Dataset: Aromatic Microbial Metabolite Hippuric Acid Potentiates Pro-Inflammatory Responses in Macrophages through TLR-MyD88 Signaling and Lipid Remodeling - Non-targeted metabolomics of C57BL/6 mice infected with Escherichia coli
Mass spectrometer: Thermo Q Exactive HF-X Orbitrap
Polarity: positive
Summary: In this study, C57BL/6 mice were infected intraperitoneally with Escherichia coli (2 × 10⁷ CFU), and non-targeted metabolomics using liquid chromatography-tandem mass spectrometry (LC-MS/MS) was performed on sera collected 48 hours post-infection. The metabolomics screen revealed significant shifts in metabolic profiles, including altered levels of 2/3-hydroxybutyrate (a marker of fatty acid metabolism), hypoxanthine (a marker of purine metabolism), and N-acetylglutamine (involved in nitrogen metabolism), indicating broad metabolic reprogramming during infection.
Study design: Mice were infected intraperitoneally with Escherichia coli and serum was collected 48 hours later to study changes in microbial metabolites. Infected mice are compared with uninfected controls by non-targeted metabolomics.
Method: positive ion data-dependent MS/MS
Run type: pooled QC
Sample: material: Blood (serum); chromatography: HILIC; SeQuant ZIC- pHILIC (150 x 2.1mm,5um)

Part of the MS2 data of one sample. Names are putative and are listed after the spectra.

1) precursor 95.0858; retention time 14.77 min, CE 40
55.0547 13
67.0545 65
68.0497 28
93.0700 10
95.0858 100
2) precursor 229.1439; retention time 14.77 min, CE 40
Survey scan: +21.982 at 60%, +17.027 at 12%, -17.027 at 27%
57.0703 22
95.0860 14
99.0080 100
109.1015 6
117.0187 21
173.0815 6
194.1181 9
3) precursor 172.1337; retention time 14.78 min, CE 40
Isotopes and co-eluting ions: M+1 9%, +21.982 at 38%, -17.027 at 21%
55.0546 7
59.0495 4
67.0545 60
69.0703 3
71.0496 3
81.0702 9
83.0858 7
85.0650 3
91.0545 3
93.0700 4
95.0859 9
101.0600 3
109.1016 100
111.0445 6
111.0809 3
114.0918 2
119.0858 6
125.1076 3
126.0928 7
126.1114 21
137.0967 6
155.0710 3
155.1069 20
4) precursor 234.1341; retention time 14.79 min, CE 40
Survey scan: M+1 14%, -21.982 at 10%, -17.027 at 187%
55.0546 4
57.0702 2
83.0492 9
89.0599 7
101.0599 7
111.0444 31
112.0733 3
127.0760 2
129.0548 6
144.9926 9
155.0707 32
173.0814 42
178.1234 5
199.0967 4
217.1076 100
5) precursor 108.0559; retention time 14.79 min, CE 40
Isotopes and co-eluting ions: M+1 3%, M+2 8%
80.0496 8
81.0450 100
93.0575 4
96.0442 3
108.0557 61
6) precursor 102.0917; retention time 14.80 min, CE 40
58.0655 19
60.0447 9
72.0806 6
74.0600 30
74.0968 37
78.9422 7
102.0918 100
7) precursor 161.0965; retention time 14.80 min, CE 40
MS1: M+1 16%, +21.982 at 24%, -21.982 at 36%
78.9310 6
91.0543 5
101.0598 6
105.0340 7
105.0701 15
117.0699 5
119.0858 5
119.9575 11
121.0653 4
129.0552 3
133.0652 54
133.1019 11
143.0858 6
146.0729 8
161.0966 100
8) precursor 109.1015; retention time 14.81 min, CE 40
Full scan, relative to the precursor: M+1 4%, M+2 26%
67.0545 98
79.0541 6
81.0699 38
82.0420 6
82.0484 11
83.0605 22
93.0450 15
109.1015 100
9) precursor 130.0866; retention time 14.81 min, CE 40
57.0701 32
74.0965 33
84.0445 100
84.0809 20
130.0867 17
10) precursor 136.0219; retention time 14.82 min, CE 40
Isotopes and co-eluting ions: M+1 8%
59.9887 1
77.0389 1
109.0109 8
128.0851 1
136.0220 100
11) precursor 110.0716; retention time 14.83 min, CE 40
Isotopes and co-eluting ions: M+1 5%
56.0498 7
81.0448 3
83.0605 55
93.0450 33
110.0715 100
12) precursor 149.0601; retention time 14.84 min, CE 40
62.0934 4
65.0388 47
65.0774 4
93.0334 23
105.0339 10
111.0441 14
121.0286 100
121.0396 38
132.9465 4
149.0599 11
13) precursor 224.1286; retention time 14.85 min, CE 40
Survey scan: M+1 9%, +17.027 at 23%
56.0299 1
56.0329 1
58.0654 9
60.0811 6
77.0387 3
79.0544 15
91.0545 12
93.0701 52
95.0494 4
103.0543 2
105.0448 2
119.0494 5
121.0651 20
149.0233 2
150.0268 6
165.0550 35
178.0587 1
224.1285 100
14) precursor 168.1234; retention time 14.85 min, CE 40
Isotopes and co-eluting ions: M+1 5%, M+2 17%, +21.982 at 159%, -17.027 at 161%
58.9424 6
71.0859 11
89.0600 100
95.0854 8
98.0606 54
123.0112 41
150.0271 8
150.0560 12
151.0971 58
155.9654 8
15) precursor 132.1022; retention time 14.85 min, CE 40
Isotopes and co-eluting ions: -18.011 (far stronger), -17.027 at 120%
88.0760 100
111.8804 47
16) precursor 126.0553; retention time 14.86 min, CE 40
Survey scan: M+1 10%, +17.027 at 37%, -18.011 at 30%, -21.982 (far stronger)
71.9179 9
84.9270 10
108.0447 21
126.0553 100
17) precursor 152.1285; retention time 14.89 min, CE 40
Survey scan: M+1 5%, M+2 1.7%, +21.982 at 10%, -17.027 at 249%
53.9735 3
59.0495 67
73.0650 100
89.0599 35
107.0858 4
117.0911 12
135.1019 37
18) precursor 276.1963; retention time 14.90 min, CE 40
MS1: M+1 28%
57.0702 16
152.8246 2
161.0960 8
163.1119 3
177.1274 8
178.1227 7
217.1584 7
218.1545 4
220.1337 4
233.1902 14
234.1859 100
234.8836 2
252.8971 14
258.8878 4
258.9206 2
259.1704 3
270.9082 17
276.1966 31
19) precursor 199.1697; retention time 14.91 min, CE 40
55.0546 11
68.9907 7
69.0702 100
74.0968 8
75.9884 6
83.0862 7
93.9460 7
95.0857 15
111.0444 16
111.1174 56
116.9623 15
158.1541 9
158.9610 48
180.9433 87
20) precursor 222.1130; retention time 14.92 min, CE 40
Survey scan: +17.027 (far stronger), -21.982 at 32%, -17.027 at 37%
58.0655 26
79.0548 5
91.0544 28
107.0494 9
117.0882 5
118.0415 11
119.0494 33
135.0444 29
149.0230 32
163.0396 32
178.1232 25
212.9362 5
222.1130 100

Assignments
1 (95.0858): Ion formula C7H11+; adduct and structure open.
Annotated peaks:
95.0858 C7H11+ precursor
67.0545 C5H7+ (C2H4 lost)
55.0547 C4H7+ (C3H4 lost)
2 (229.1439): Ion C12H21O4+, likely [M+H]+ of C12H20O4; structure open.
Ranked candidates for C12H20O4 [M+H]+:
bis(2-methylpropyl) (E)-but-2-enedioate, CC(C)COC(=O)C=CC(=O)OCC(C)C (0.30)
Dibutyl maleate, CCCCOC(=O)C=CC(=O)OCCCC (0.29)
bis(2-methylpropyl) 2-methylidenepropanedioate, C=C(C(=O)OCC(C)C)C(=O)OCC(C)C (0.05)
none of these (0.36)
Annotated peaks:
173.0815 C8H13O4+ (C4H8 lost)
117.0187 C4H5O4+
109.1015 C8H13+
99.0080 C4H3O3+
95.0860 C7H11+
57.0703 C4H9+
3 (172.1337): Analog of FA 9:2; mass difference +17.0265, +H3N. Ion formula C9H18NO2+. Suggests ammonia added, most simply the ammonium adduct of the same compound. The scaffold is a hypothesis.
Annotated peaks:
155.1069 C9H15O2+ (NH3 lost)
137.0967 C9H13O+ (H2O + NH3 lost)
119.0858 C9H11+ (2 H2O + NH3 lost)
114.0918 C6H12NO+ (C3H6O lost)
111.0809 C7H11O+ (C2H7NO lost)
109.1016 C8H13+ (CH5NO2 lost)
95.0859 C7H11+ (C2H7NO2 lost)
93.0700 C7H9+ (C2H9NO2 lost)
91.0545 C7H7+ (C2H11NO2 lost)
85.0650 C5H9O+ (C4H9NO lost)
83.0858 C6H11+ (C3H7NO2 lost)
81.0702 C6H9+ (C3H9NO2 lost)
71.0496 C4H7O+
69.0703 C5H9+
67.0545 C5H7+
59.0495 C3H7O+
55.0546 C4H7+
4 (234.1341): Ion formula C10H20NO5+; adduct and structure open.
Annotated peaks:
217.1076 C10H17O5+ (NH3 lost)
173.0814 C8H13O4+ (C2H7NO lost)
155.0707 C8H11O3+ (C2H9NO2 lost)
129.0548 C6H9O3+
111.0444 C6H7O2+
101.0599 C5H9O2+
89.0599 C4H9O2+
83.0492 C5H7O+
55.0546 C4H7+
5 (108.0559): Ion C5H6N3+, likely [M+H]+ of C5H5N3; structure open.
Ranked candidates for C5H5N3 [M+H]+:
2-(1H-imidazol-5-yl)acetonitrile, N#CCc1cnc[nH]1 (0.18)
none of these (0.82)
Annotated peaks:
108.0557 C5H6N3+ precursor
81.0450 C4H5N2+ (HCN lost)
6 (102.0917): Ion formula C5H12NO+; adduct and structure open. May be an in-source fragment.
Annotated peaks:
102.0918 C5H12NO+ precursor
74.0968 C4H12N+ (CO lost)
74.0600 C3H8NO+ (C2H4 lost)
72.0806 C4H10N+ (CH2O lost)
60.0447 C2H6NO+ (C3H6 lost)
58.0655 C3H8N+ (C2H4O lost)
7 (161.0965): Ion formula C11H13O+; adduct and structure open.
Annotated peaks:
161.0966 C11H13O+ precursor
146.0729 C10H10O+•
143.0858 C11H11+ (H2O lost)
133.1019 C10H13+ (CO lost)
133.0652 C9H9O+ (C2H4 lost)
121.0653 C8H9O+ (C3H4 lost)
119.0858 C9H11+ (C2H2O lost)
117.0699 C9H9+ (C2H4O lost)
105.0701 C8H9+ (C3H4O lost)
105.0340 C7H5O+ (C4H8 lost)
91.0543 C7H7+ (C4H6O lost)
8 (109.1015): Ion formula C8H13+; adduct and structure open.
Annotated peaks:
109.1015 C8H13+ precursor
81.0699 C6H9+ (C2H4 lost)
79.0541 C6H7+ (C2H6 lost)
67.0545 C5H7+ (C3H6 lost)
9 (130.0866): Ion C6H12NO2+, likely [M+H]+ of C6H11NO2; structure open.
Ranked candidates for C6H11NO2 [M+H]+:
Pipecolic acid, O=C(O)C1CCCCN1 (0.20)
cycloleucine, NC1(C(=O)O)CCCC1 (0.04)
2-imino-3-methylpentanoic acid, CCC(C)C(=N)C(=O)O (0.04)
N-(2-methylpropyl)-2-oxoacetamide, CC(C)CNC(=O)C=O (0.03)
none of these (0.69)
Annotated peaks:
130.0867 C6H12NO2+ precursor
84.0809 C5H10N+ (CH2O2 lost)
84.0445 C4H6NO+ (C2H6O lost)
74.0965 C4H12N+ (C2O2 lost)
57.0701 C4H9+ (C2H3NO2 lost)
10 (136.0219): Ion formula C7H6NS+; adduct and structure open.
Annotated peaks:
136.0220 C7H6NS+ precursor
109.0109 C6H5S+ (HCN lost)
77.0389 C6H5+ (CHNS lost)
11 (110.0716): Ion C5H8N3+, likely [M+H]+ of C5H7N3; structure open.
Annotated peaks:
110.0715 C5H8N3+ precursor
93.0450 C5H5N2+ (NH3 lost)
83.0605 C4H7N2+ (HCN lost)
81.0448 C4H5N2+ (CH3N lost)
56.0498 C3H6N+ (C2H2N2 lost)
12 (149.0601): Ion formula C9H9O2+; adduct and structure open.
Ranked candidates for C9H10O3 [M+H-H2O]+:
Ethyl salicylate, CCOC(=O)c1ccccc1O (0.20)
2-Ethoxybenzoic acid, CCOc1ccccc1C(=O)O (0.03)
none of these (0.77)
Annotated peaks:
149.0599 C9H9O2+ precursor
121.0286 C7H5O2+ (C2H4 lost)
111.0441 C6H7O2+ (C3H2 lost)
105.0339 C7H5O+ (C2H4O lost)
93.0334 C6H5O+ (C3H4O lost)
65.0388 C5H5+ (C4H4O2 lost)
13 (224.1286): Ion formula C12H18NO3+; adduct and structure open.
Ranked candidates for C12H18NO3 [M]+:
tyrosine betaine, C[N+](C)(C)C(Cc1ccc(O)cc1)C(=O)O (0.10)
C[N+](C)(C)CC(OC(=O)O)c1ccccc1 (in silico) (0.05)
none of these (0.85)
Annotated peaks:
224.1285 C12H18NO3+ precursor
165.0550 C9H9O3+ (C3H9N lost)
121.0651 C8H9O+
119.0494 C8H7O+
103.0543 C8H7+
95.0494 C6H7O+
93.0701 C7H9+
91.0545 C7H7+
79.0544 C6H7+
77.0387 C6H5+
60.0811 C3H10N+
58.0654 C3H8N+
14 (168.1234): Ion formula C6H18NO4+; adduct and structure open.
Annotated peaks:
151.0971 C6H15O4+ (NH3 lost)
89.0600 C4H9O2+ (C2H9NO2 lost)
71.0859 C5H11+ (CH7NO4 lost)
15 (132.1022): Ion formula C6H14NO2+; adduct and structure open. This ion alone may not settle the call.
Annotated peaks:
88.0760 C4H10NO+ (C2H4O lost)
16 (126.0553): Ion formula C6H8NO2+; adduct and structure open.
Ranked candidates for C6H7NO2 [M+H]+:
3-Hydroxypyridine-2-methanol, OCc1ncccc1O (0.14)
6-(hydroxymethyl)pyridin-3-ol, OCc1ccc(O)cn1 (0.04)
none of these (0.82)
Annotated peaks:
126.0553 C6H8NO2+ precursor
108.0447 C6H6NO+ (H2O lost)
17 (152.1285): Ion C6H18NO3+, likely [M+NH4]+ of C6H14O3; structure open.
Ranked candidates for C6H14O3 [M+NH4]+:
2-(2-Ethoxyethoxy)ethanol, CCOCCOCCO (0.60)
none of these (0.40)
Annotated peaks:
135.1019 C6H15O3+ (NH3 lost)
117.0911 C6H13O2+ (H2O + NH3 lost)
89.0599 C4H9O2+ (C2H9NO lost)
73.0650 C4H9O+ (C2H9NO2 lost)
59.0495 C3H7O+ (C3H11NO2 lost)
18 (276.1963): Ion formula C17H26NO2+; adduct and structure open.
Ranked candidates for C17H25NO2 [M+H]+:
CC(C)(C)c1cc(C2CC(=O)N2)cc(C(C)(C)C)c1O (in silico) (0.10)
3-(3,5-ditert-butyl-2-hydroxyphenyl)prop-2-enamide, CC(C)(C)c1cc(C=CC(N)=O)c(O)c(C(C)(C)C)c1 (0.03)
none of these (0.87)
Annotated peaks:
276.1966 C17H26NO2+ precursor
234.1859 C15H24NO+ (C2H2O lost)
233.1902 C16H25O+ (HNCO lost)
217.1584 C15H21O+ (C2H5NO lost)
178.1227 C11H16NO+ (C6H10O lost)
177.1274 C12H17O+ (C5H9NO lost)
161.0960 C11H13O+
57.0702 C4H9+
19 (199.1697): Ion formula C12H23O2+; adduct and structure open.
Annotated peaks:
111.1174 C8H15+ (C4H8O2 lost)
95.0857 C7H11+
83.0862 C6H11+
69.0702 C5H9+
55.0546 C4H7+
20 (222.1130): Ion formula C12H16NO3+; adduct and structure open.
Annotated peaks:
222.1130 C12H16NO3+ precursor
178.1232 C11H16NO+ (CO2 lost)
163.0396 C9H7O3+ (C3H9N lost)
149.0230 C8H5O3+ (C4H11N lost)
135.0444 C8H7O2+ (C4H9NO lost)
119.0494 C8H7O+
118.0415 C8H6O+•
107.0494 C7H7O+
91.0544 C7H7+
79.0548 C6H7+
58.0655 C3H8N+
